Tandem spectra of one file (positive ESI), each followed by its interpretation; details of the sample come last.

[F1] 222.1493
[91.054,10] = C7H7+|[98.060,21] = C5H8NO+|[107.086,103] = C8H11+|[116.071,142] = C5H10NO2+|[138.055,7] = C7H8NO2+ loss of C6H12|[176.106,7] = C11H14NO+ loss of C2H6O|[178.122,12] = C11H16NO+ loss of C2H4O|[204.104,12]|[204.141,11]|[222.149,999] = C13H20NO2+ (precursor)
Ion formula C13H20NO2+; adduct and structure open. Estimated probability 0.99. It comes off at 40 s.

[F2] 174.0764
[86.060,176] = C4H8NO+ loss of C3H4O3|[88.076,87] = C4H10NO+ loss of C3H2O3|[96.044,185] = C5H6NO+ loss of C2H6O3|[100.039,120] = C4H6NO2+ loss of C3H6O2|[114.055,314] = C5H8NO2+ loss of C2H4O2|[128.071,999] = C6H10NO2+ loss of CH2O2|[132.066,619] = C5H10NO3+ loss of C2H2O|[142.050,169] = C6H8NO3+ loss of CH4O|[156.066,296] = C7H10NO3+ loss of H2O|[174.076,126] = C7H12NO4+ (precursor)
Ion C7H12NO4+, likely [M+H]+ of C7H11NO4; structure open. Estimated probability 0.99. It comes off at 53 s.

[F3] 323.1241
[259.107,86] = C14H15N2O3+ loss of CH2O2 + H2O|[261.123,80] = C14H17N2O3+ loss of CH2O3|[277.119,150] = C14H17N2O4+ loss of CH2O2|[287.103,121] = C15H15N2O4+ loss of 2 H2O|[291.098,142] = C14H15N2O5+ loss of CH4O|[291.134,85]|[305.114,479] = C15H17N2O5+ loss of H2O|[305.150,231]|[306.097,109] = C15H16NO6+ loss of NH3|[323.124,999] = C15H19N2O6+ (precursor)
Ion formula C15H19N2O6+; adduct and structure open. Estimated probability 0.99. It comes off at 45 s.

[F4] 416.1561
[271.097,408] = C16H15O4+|[317.103,646] = C17H17O6+ loss of CH9NO4|[335.076,587] = C16H15O8+ loss of C2H11NO2|[335.114,637] = C17H19O7+ loss of CH7NO3|[345.098,522] = C18H17O7+ loss of H9NO3|[363.070,405]|[363.108,955] = C18H19O8+ loss of 2 H2O + NH3|[381.081,601]|[381.120,999] = C18H21O9+ loss of H2O + NH3|[399.136,444]
Ion C18H26NO10+, likely [M+NH4]+ of C18H22O10; structure open. Estimated probability 0.99. It comes off at 45 s.

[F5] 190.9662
[129.010,176]|[139.006,91]|[146.976,245] = C6H5Cl2+ loss of CO2|[172.956,999] = C7H3Cl2O+ loss of H2O|[190.966,884] = C7H5Cl2O2+ (precursor)
Ion C7H5Cl2O2+, likely [M+H]+ of C7H4Cl2O2; structure open. Likely class: Benzene and substituted derivatives. Estimated probability 0.99. It comes off at 13 s.
Ranked candidates for C7H4Cl2O2 [M+H]+: 2,4-Dichlorobenzoic acid, O=C(O)c1ccc(Cl)cc1Cl 0.30; 2,6-dichlorobenzoic acid, O=C(O)c1c(Cl)cccc1Cl 0.10; 2,5-dichlorobenzoic acid, O=C(O)c1cc(Cl)ccc1Cl 0.09; 3,4-dichlorobenzoic acid, O=C(O)c1ccc(Cl)c(Cl)c1 0.05; 2,3-dichlorobenzoic acid, O=C(O)c1cccc(Cl)c1Cl 0.05; not listed 0.41

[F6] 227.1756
[83.086,58] = C6H11+|[95.086,42] = C7H11+|[100.112,999] = C6H14N+|[135.081,42] = C9H11O+ loss of C3H12N2O|[209.165,319] = C12H21N2O+ loss of H2O|[227.176,533] = C12H23N2O2+ (precursor)
Ion formula C12H23N2O2+; adduct and structure open. Estimated probability 1.00. It comes off at 14 s.

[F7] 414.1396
[100.076,248]|[269.081,197] = C16H13O4+|[287.092,232] = C16H15O5+|[315.087,289] = C17H15O6+ loss of CH9NO4|[333.098,460] = C17H17O7+ loss of CH7NO3|[343.119,210]|[351.109,230]|[361.094,531]|[379.104,999] = C18H19O9+ loss of H2O + NH3|[397.118,566]
Ion formula C18H24NO10+; adduct and structure open. Estimated probability 1.00. It comes off at 57 s.

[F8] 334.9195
[219.985,219] = C12H6Cl2+•|[253.945,64]|[254.953,103] = C12H6Cl3+ loss of CHClO2|[255.961,165] = C12H7Cl3+•|[281.941,169] = C13H5Cl3O+•|[289.144,56]|[290.931,61] = C12H7Cl4+ loss of CO2|[316.909,999] = C13H5Cl4O+ loss of H2O|[317.139,45]|[334.920,237] = C13H7Cl4O2+ (precursor)
Ion C13H7Cl4O2+, likely [M+H]+ of C13H6Cl4O2; structure open. Estimated probability 0.97. It comes off at 5 s.

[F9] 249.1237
[188.094,34]|[203.118,93] = C12H15N2O+ loss of CH2O2|[216.090,45]|[217.098,47] = C12H13N2O2+ loss of CH4O|[231.076,34]|[231.113,786] = C13H15N2O2+ loss of H2O|[231.147,86]|[249.124,999] = C13H17N2O3+ (precursor)
Ion formula C13H17N2O3+; adduct and structure open. Estimated probability 1.00. It comes off at 44 s.

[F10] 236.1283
[156.139,27]|[174.149,42]|[176.071,17] = C10H10NO2+ loss of C3H8O|[176.106,23] = C11H14NO+ loss of C2H4O2|[190.085,34]|[190.122,24] = C12H16NO+ loss of CH2O2|[192.102,19] = C11H14NO2+ loss of C2H4O|[218.079,34]|[218.117,86] = C13H16NO2+ loss of H2O|[236.128,999] = C13H18NO3+ (precursor)
Ion formula C13H18NO3+; adduct and structure open. Estimated probability 0.97. It comes off at 63 s.

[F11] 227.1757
[83.086,41] = C6H11+|[100.112,999] = C6H14N+|[209.165,336] = C12H21N2O+ loss of H2O|[227.176,554] = C12H23N2O2+ (precursor)
Ion formula C12H23N2O2+; adduct and structure open. Estimated probability 1.00. It comes off at 50 s.

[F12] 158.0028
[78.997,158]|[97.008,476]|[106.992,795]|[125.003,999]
Unknown. It comes off at 36 s.

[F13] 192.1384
[100.076,62] = C5H10NO+ loss of C7H8|[119.049,999] = C8H7O+ loss of C4H11N|[192.138,918] = C12H18NO+ (precursor)
Ion formula C12H18NO+; adduct and structure open. Likely class: Benzene and substituted derivatives. Estimated probability 1.00. It comes off at 64 s.

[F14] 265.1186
[204.102,22] = C12H14NO2+ loss of CH3NO2|[219.116,44]|[221.129,25] = C12H17N2O2+ loss of CO2|[229.099,32]|[230.082,20] = C13H12NO3+ loss of H2O + NH3|[247.072,21]|[247.109,265] = C13H15N2O3+ loss of H2O|[247.144,60]|[248.091,26] = C13H14NO4+ loss of NH3|[265.120,999] = C13H17N2O4+ (precursor)
Ion formula C13H17N2O4+; adduct and structure open. Estimated probability 1.00. It comes off at 70 s.

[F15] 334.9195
[219.984,223] = C12H6Cl2+•|[253.945,62]|[254.954,116] = C12H6Cl3+ loss of CHClO2|[255.961,167] = C12H7Cl3+•|[281.940,180] = C13H5Cl3O+•|[289.144,48]|[290.930,63] = C12H7Cl4+ loss of CO2|[316.909,999] = C13H5Cl4O+ loss of H2O|[317.140,43]|[334.920,248] = C13H7Cl4O2+ (precursor)
Ion C13H7Cl4O2+, likely [M+H]+ of C13H6Cl4O2; structure open. Estimated probability 0.97. It comes off at 26 s.

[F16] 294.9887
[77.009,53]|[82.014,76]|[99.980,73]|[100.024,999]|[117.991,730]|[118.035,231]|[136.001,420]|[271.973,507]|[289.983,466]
Unknown. It comes off at 33 s.

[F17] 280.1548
[120.081,36] = C8H10N+|[147.092,18]|[165.102,23]|[177.103,17]|[222.113,27] = C12H16NO3+ loss of C3H6O|[234.149,18] = C14H20NO2+ loss of CH2O2|[262.108,29]|[262.146,26]|[262.181,18]|[280.155,999] = C15H22NO4+ (precursor)
Ion formula C15H22NO4+; adduct and structure open. Estimated probability 0.94. It comes off at 41 s.

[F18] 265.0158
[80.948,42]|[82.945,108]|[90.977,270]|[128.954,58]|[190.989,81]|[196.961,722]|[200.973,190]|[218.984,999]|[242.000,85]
Not annotated. It comes off at 35 s.

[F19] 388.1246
[289.071,305] = C15H13O6+ loss of CH9NO4|[289.107,361]|[307.082,534] = C15H15O7+ loss of CH7NO3|[307.119,357]|[325.094,380]|[335.077,535] = C16H15O8+ loss of 2 H2O + NH3|[335.114,664]|[353.088,999] = C16H17O9+ loss of H2O + NH3|[353.124,491]|[371.095,451]
Ion C16H22NO10+, likely [M+NH4]+ of C16H18O10; structure open. Estimated probability 0.91. It comes off at 59 s.

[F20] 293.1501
[152.082,26]|[231.149,27] = C14H19N2O+ loss of CH2O3|[247.108,29] = C13H15N2O3+ loss of C2H6O|[247.145,62] = C14H19N2O2+ loss of CH2O2|[249.160,20] = C14H21N2O2+ loss of CO2|[257.129,19] = C15H17N2O2+ loss of 2 H2O|[261.123,46] = C14H17N2O3+ loss of CH4O|[275.104,73]|[275.139,226] = C15H19N2O3+ loss of H2O|[293.151,999] = C15H21N2O4+ (precursor)
Ion formula C15H21N2O4+; adduct and structure open. Estimated probability 1.00. It comes off at 44 s.

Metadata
Source given for the study: environmental samples
MS platform: Q Exactive
Study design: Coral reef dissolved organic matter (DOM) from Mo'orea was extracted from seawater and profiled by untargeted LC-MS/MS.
Setting: coral reef, Mo'orea
Material: seawater DOM (PPL extract)
Method: Q Exactive LC-MS/MS, PPL extract
Title: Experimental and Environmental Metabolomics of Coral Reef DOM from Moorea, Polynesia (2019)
